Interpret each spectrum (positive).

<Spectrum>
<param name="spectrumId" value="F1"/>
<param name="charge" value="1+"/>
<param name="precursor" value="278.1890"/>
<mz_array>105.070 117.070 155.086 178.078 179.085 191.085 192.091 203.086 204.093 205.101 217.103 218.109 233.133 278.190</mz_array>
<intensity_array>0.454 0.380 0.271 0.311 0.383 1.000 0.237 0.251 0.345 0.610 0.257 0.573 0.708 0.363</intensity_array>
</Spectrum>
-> The ion is C20H24N+. Class: Dibenzocycloheptenes. RT = 275 s.
Annotated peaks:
- 278.190: precursor
- 233.133: C18H17+ loss of C2H7N
- 205.101: C16H13+ loss of C4H11N
- 191.085: C15H11+ loss of C5H13N
- 179.085: C14H11+ loss of C6H13N
- 155.086: C12H11+
- 117.070: C9H9+
- 105.070: C8H9+

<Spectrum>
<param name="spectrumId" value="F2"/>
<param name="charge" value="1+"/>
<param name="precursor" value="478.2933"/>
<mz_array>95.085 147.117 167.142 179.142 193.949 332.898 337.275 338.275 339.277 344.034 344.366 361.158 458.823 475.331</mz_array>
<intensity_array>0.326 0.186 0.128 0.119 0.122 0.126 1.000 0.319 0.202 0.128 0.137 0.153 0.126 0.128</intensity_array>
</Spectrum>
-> lysophosphatidylethanolamine; LPE 18:2; C23H44NO7P; [M+H]+. RT = 372 s.
Annotated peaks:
- 337.275: C21H37O3+
- 179.142: C12H19O+
- 167.142: C11H19O+
- 147.117: C11H15+
- 95.085: C7H11+

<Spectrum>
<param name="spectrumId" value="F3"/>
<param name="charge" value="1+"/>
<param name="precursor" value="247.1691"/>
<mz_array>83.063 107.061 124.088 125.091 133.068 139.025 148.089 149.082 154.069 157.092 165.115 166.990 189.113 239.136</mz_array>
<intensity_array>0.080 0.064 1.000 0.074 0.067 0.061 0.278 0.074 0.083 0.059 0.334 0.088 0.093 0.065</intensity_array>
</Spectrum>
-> The ion is C16H23O2+. RT = 565 s

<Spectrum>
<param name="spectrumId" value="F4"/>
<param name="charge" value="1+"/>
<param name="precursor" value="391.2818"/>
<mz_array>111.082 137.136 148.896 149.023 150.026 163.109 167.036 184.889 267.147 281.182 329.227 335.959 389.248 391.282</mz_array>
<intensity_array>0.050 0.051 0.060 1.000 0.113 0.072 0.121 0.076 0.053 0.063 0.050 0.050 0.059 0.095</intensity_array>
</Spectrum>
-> The ion is C24H39O4+. Class: Benzene and substituted derivatives. RT = 571 s.
Annotated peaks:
- 391.282: precursor
- 149.023: C8H5O3+

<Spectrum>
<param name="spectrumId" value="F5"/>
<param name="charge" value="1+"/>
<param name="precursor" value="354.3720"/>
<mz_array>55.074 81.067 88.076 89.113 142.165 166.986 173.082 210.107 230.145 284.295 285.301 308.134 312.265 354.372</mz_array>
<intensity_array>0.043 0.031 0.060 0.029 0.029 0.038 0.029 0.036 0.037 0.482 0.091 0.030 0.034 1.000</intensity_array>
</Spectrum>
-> Likely formula C23H47NO ([M+H]+, ion C23H48NO+). Class: Fatty Acyls. RT = 593 s.
Annotated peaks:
- 354.372: precursor
- 284.295: C18H38NO+ loss of C5H10
- 88.076: C4H10NO+
Chance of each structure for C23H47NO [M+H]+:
- amylamine-C18:0, CCCCCCCCCCCCCCCCCC(=O)NCCCCC 0.10
- something else 0.90

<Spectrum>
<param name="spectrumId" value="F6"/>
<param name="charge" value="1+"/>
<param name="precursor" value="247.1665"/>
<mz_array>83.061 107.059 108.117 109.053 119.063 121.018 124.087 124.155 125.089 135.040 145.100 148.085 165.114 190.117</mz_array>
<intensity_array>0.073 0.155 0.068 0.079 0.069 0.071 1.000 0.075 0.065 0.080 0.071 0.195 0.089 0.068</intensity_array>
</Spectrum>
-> The ion is C12H19N6+. RT = 597 s.
Annotated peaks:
- 165.114: C8H13N4+ loss of C4H6N2
- 148.085: C8H10N3+ loss of C4H9N3
- 124.087: C6H10N3+
- 83.061: C4H7N2+

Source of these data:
Sample origin: Homo sapiens
MS platform: maXis
Preparation in this study: Breast milk extracted with different solvents; C18 reversed-phase UHPLC, Bruker maXis Impact, positive mode LC-MS/MS.
Material: breast milk
Dilution factor: 100
Method: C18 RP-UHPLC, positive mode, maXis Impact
Title: Breast Milk metabolomics - Solvent Screen
Keywords: Breast Milk
